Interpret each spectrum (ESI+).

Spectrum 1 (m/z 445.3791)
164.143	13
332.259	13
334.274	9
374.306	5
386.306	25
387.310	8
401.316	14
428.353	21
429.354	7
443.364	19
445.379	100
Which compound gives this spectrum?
Ion formula probably C28H49N2O2+. (p = 0.76). RT 671 s.
Annotated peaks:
- m/z 164.143 C11H18N+
- m/z 332.259 C21H34NO2+
- m/z 334.274 C21H36NO2+
- m/z 374.306 C24H40NO2+ (C4H9N lost)
- m/z 386.306 C25H40NO2+ (C3H9N lost)
- m/z 401.316 C25H41N2O2+ (C3H8 lost)
- m/z 428.353 C28H46NO2+ (NH3 lost)
- m/z 445.379 C28H49N2O2+ (precursor)

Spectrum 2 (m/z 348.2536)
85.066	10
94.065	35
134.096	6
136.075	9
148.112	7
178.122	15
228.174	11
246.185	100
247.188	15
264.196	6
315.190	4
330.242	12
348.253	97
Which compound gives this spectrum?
Composition C21H34NO3+; not identified further. (p = 1.00). RT 688 s.
Annotated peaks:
- m/z 85.066 C5H9O+
- m/z 94.065 C6H8N+
- m/z 134.096 C9H12N+
- m/z 136.075 C8H10NO+
- m/z 148.112 C10H14N+
- m/z 178.122 C11H16NO+
- m/z 228.174 C16H22N+
- m/z 246.185 C16H24NO+
- m/z 264.196 C16H26NO2+ (C5H8O lost)
- m/z 330.242 C21H32NO2+ (H2O lost)
- m/z 348.253 C21H34NO3+ (precursor)

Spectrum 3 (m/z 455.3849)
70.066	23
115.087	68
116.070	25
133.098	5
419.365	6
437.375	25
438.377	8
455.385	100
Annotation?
C26H51N2O4+; most likely C26H50N2O4 as [M+H]+. No structure assigned. (p = 0.91). RT 706 s.
Annotated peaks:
- m/z 70.066 C4H8N+
- m/z 115.087 C5H11N2O+
- m/z 116.070 C5H10NO2+
- m/z 133.098 C5H13N2O2+
- m/z 419.365 C26H47N2O2+ (2 H2O lost)
- m/z 437.375 C26H49N2O3+ (H2O lost)
- m/z 455.385 C26H51N2O4+ (precursor)

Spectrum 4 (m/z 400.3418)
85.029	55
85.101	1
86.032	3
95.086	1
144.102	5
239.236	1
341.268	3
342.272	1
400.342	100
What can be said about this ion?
acylcarnitine; CAR 16:0; C23H45NO4; [M+H]+. Branching and the place of the chain on the backbone are not determined. RT 709 s.
Annotated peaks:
- m/z 85.029 C4H5O2+
- m/z 144.102 C7H14NO2+
- m/z 341.268 C20H37O4+ (C3H9N lost)
- m/z 400.342 C23H46NO4+ (precursor)

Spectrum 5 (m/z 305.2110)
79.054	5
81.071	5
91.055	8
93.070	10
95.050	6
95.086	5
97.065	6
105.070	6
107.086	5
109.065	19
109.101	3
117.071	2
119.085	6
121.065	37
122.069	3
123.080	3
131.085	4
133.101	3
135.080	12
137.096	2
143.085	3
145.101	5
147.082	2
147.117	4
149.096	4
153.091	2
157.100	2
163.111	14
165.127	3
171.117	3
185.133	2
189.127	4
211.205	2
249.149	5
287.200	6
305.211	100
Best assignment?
Composition C19H29O3+; not identified further. (p = 1.00). RT 729 s.
Annotated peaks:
- m/z 79.054 C6H7+
- m/z 81.071 C6H9+
- m/z 91.055 C7H7+
- m/z 93.070 C7H9+
- m/z 95.050 C6H7O+
- m/z 95.086 C7H11+
- m/z 97.065 C6H9O+
- m/z 105.070 C8H9+
- m/z 107.086 C8H11+
- m/z 109.065 C7H9O+
- m/z 109.101 C8H13+
- m/z 117.071 C9H9+
- m/z 119.085 C9H11+
- m/z 121.065 C8H9O+
- m/z 123.080 C8H11O+
- m/z 131.085 C10H11+
- m/z 133.101 C10H13+
- m/z 135.080 C9H11O+
- m/z 137.096 C9H13O+
- m/z 143.085 C11H11+
- m/z 145.101 C11H13+
- m/z 147.082 C10H11O+
- m/z 147.117 C11H15+
- m/z 149.096 C10H13O+
- m/z 153.091 C9H13O2+
- m/z 157.100 C12H13+
- m/z 163.111 C11H15O+
- m/z 165.127 C11H17O+
- m/z 171.117 C13H15+
- m/z 185.133 C14H17+
- m/z 189.127 C13H17O+
- m/z 249.149 C15H21O3+ (C4H8 lost)
- m/z 287.200 C19H27O2+ (H2O lost)
- m/z 305.211 C19H29O3+ (precursor)

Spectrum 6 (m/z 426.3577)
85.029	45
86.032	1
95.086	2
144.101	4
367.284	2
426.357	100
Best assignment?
acylcarnitine; CAR 18:1; C25H47NO4; [M+H]+. RT 730 s.
Annotated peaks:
- m/z 85.029 C4H5O2+
- m/z 144.101 C7H14NO2+
- m/z 426.357 C25H48NO4+ (precursor)

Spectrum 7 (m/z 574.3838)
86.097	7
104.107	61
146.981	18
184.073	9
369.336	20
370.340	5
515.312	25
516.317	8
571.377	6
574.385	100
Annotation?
C28H58NNaO7P+; most likely C28H58NO7P as [M+Na]+. No structure assigned. (p = 0.96). RT 744 s.
Annotated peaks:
- m/z 86.097 C5H12N+
- m/z 104.107 C5H14NO+
- m/z 146.981 C2H5NaO4P+
- m/z 369.336 C23H45O3+
- m/z 515.312 C25H49NaO7P+ (C3H9N lost)
- m/z 574.385 C28H58NNaO7P+ (precursor)

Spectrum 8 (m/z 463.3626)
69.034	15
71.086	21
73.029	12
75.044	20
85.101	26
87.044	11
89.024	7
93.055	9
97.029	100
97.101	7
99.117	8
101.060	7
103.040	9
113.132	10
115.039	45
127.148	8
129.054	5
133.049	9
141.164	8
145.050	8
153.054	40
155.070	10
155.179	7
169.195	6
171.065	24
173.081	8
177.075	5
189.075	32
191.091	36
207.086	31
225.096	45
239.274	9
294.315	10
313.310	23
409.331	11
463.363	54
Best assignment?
C25H51O7+; most likely C25H50O7 as [M+H]+. No structure assigned. (p = 0.99). RT 753 s.
Candidates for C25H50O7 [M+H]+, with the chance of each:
- sacrotride A, CCCCCCC(C)CCCCCCCCCOCC(O)COC1C(O)C(O)C(O)C1O: 26%
- CC(C)CCCCCCCCCCCCCCOCC(O)COC1C(O)C(O)C(O)C1O: 13%
- not listed: 61%
Annotated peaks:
- m/z 69.034 C4H5O+
- m/z 71.086 C5H11+
- m/z 73.029 C3H5O2+
- m/z 75.044 C3H7O2+
- m/z 85.101 C6H13+
- m/z 87.044 C4H7O2+
- m/z 89.024 C3H5O3+
- m/z 93.055 C3H9O3+
- m/z 97.029 C5H5O2+
- m/z 97.101 C7H13+
- m/z 99.117 C7H15+
- m/z 101.060 C5H9O2+
- m/z 103.040 C4H7O3+
- m/z 113.132 C8H17+
- m/z 115.039 C5H7O3+
- m/z 127.148 C9H19+
- m/z 129.054 C6H9O3+
- m/z 133.049 C5H9O4+
- m/z 141.164 C10H21+
- m/z 145.050 C6H9O4+
- m/z 153.054 C8H9O3+
- m/z 155.070 C8H11O3+
- m/z 155.179 C11H23+
- m/z 169.195 C12H25+
- m/z 171.065 C8H11O4+
- m/z 173.081 C8H13O4+
- m/z 177.075 C7H13O5+
- m/z 189.075 C8H13O5+
- m/z 191.091 C8H15O5+
- m/z 207.086 C8H15O6+
- m/z 225.096 C8H17O7+
- m/z 239.274 C17H35+
- m/z 313.310 C20H41O2+
- m/z 409.331 C25H45O4+ (3 H2O lost)
- m/z 463.363 C25H51O7+ (precursor)

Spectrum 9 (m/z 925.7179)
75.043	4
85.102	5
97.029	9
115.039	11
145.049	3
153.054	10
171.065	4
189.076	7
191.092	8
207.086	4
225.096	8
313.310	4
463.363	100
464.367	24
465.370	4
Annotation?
Composition C50H101O14+; not identified further. (p = 0.93). RT 756 s.
Annotated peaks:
- m/z 75.043 C3H7O2+
- m/z 85.102 C6H13+
- m/z 97.029 C5H5O2+
- m/z 115.039 C5H7O3+
- m/z 153.054 C8H9O3+
- m/z 171.065 C8H11O4+
- m/z 189.076 C8H13O5+
- m/z 191.092 C8H15O5+
- m/z 207.086 C8H15O6+
- m/z 225.096 C8H17O7+
- m/z 463.363 C25H51O7+

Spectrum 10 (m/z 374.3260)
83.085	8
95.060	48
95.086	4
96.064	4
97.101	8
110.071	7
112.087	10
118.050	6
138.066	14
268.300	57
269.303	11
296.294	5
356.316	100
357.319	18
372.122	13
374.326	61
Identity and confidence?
C21H44NO4+; most likely C21H43NO4 as [M+H]+. No structure assigned. (p = 0.93). RT 757 s.
Annotated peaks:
- m/z 83.085 C6H11+
- m/z 97.101 C7H13+
- m/z 118.050 C4H8NO3+
- m/z 268.300 C18H38N+
- m/z 296.294 C19H38NO+ (C2H6O3 lost)
- m/z 356.316 C21H42NO3+ (H2O lost)
- m/z 374.326 C21H44NO4+ (precursor)

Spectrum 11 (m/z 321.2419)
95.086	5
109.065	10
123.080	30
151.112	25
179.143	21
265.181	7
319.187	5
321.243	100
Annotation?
Composition C20H33O3+; not identified further. (p = 0.99). RT 792 s.
Annotated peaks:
- m/z 95.086 C7H11+
- m/z 109.065 C7H9O+
- m/z 123.080 C8H11O+
- m/z 151.112 C10H15O+
- m/z 179.143 C12H19O+
- m/z 265.181 C16H25O3+ (C4H8 lost)
- m/z 321.243 C20H33O3+ (precursor)

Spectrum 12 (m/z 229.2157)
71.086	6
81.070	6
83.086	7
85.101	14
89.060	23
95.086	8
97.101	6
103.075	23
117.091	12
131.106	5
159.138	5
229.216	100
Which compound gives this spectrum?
C14H29O2+; most likely C14H28O2 as [M+H]+. No structure assigned. Likely class: Fatty Acyls. (p = 0.98). RT 816 s.
Candidates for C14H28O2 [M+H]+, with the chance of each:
- Ethyl dodecanoate, CCCCCCCCCCCC(=O)OCC: 8%
- Myristic acid, CCCCCCCCCCCCCC(=O)O: 7%
- not listed: 85%
Annotated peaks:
- m/z 71.086 C5H11+
- m/z 81.070 C6H9+
- m/z 83.086 C6H11+
- m/z 85.101 C6H13+
- m/z 95.086 C7H11+
- m/z 97.101 C7H13+
- m/z 103.075 C5H11O2+
- m/z 117.091 C6H13O2+
- m/z 131.106 C7H15O2+ (C7H14 lost)
- m/z 159.138 C9H19O2+ (C5H10 lost)
- m/z 229.216 C14H29O2+ (precursor)

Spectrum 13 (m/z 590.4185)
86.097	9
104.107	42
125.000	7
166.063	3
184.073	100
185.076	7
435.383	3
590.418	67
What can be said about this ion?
Fragments are those of a lysophosphatidylcholine. Mass fits LPC 23:2, C31H60NO7P, as [M+H]+. RT 820 s.
Annotated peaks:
- m/z 86.097 C5H12N+
- m/z 104.107 C5H14NO+
- m/z 125.000 C2H6O4P+
- m/z 184.073 C5H15NO4P+
- m/z 590.418 C31H61NO7P+ (precursor)

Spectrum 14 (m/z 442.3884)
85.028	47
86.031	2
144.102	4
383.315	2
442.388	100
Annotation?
Composition C26H52NO4+; not identified further. (p = 1.00). RT 825 s.
Annotated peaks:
- m/z 85.028 C4H5O2+
- m/z 144.102 C7H14NO2+
- m/z 383.315 C23H43O4+ (C3H9N lost)
- m/z 442.388 C26H52NO4+ (precursor)

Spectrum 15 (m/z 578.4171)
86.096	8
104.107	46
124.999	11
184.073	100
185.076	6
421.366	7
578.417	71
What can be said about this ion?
Fragments are those of a lysophosphatidylcholine. Mass fits LPC 22:1, C30H60NO7P, as [M+H]+. RT 825 s.
Annotated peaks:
- m/z 86.096 C5H12N+
- m/z 104.107 C5H14NO+
- m/z 124.999 C2H6O4P+
- m/z 184.073 C5H15NO4P+
- m/z 421.366 C27H49O3+
- m/z 578.417 C30H61NO7P+ (precursor)

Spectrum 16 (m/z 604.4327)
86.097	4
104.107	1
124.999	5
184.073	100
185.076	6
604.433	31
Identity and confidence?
Lipid PC O-24:2 (C32H62NO7P, [M+H]+); chains and positions are not fixed. (p = 0.96). RT 840 s.
Annotated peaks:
- m/z 86.097 C5H12N+
- m/z 124.999 C2H6O4P+
- m/z 184.073 C5H15NO4P+
- m/z 604.433 C32H63NO7P+ (precursor)

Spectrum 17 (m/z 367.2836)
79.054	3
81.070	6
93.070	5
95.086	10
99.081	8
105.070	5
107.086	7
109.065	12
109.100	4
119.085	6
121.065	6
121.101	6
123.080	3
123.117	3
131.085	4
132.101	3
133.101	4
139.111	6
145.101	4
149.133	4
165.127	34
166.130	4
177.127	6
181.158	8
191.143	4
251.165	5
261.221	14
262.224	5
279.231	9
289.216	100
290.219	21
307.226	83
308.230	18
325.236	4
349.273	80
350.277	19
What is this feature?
Composition C22H39O4+; not identified further. (p = 0.92). RT 845 s.
Annotated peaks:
- m/z 81.070 C6H9+
- m/z 93.070 C7H9+
- m/z 95.086 C7H11+
- m/z 99.081 C6H11O+
- m/z 105.070 C8H9+
- m/z 107.086 C8H11+
- m/z 109.065 C7H9O+
- m/z 109.100 C8H13+
- m/z 119.085 C9H11+
- m/z 121.065 C8H9O+
- m/z 121.101 C9H13+
- m/z 133.101 C10H13+
- m/z 139.111 C9H15O+
- m/z 165.127 C11H17O+
- m/z 177.127 C12H17O+
- m/z 181.158 C12H21O+
- m/z 251.165 C15H23O3+
- m/z 261.221 C18H29O+
- m/z 279.231 C18H31O2+ (C4H8O2 lost)
- m/z 289.216 C19H29O2+ (C3H10O2 lost)
- m/z 307.226 C19H31O3+ (C3H8O lost)
- m/z 325.236 C19H33O4+ (C3H6 lost)
- m/z 349.273 C22H37O3+ (H2O lost)

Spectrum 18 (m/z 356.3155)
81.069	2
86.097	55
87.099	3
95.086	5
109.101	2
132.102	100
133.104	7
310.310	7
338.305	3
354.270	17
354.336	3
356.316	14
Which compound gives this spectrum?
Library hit: CCCCCCCCCCCCCCC(=O)NC(CC(C)C)C(=O)O; C21H41NO3; [M+H]+. Branching and double-bond position are not determined by this spectrum. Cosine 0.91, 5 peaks. RT 852 s.
Annotated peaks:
- m/z 81.069 C6H9+
- m/z 86.097 C5H12N+
- m/z 95.086 C7H11+
- m/z 109.101 C8H13+
- m/z 132.102 C6H14NO2+
- m/z 310.310 C20H40NO+ (CH2O2 lost)
- m/z 338.305 C21H40NO2+ (H2O lost)
- m/z 356.316 C21H42NO3+ (precursor)

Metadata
Organism or sample type: Pseudoceratina (sponge)
Extract: dichloromethane-methanol (1:1)
Material: frozen sponge tissue
Method: C18 reversed phase, positive ESI, Bruker ImpactII Qq-TOF
Project: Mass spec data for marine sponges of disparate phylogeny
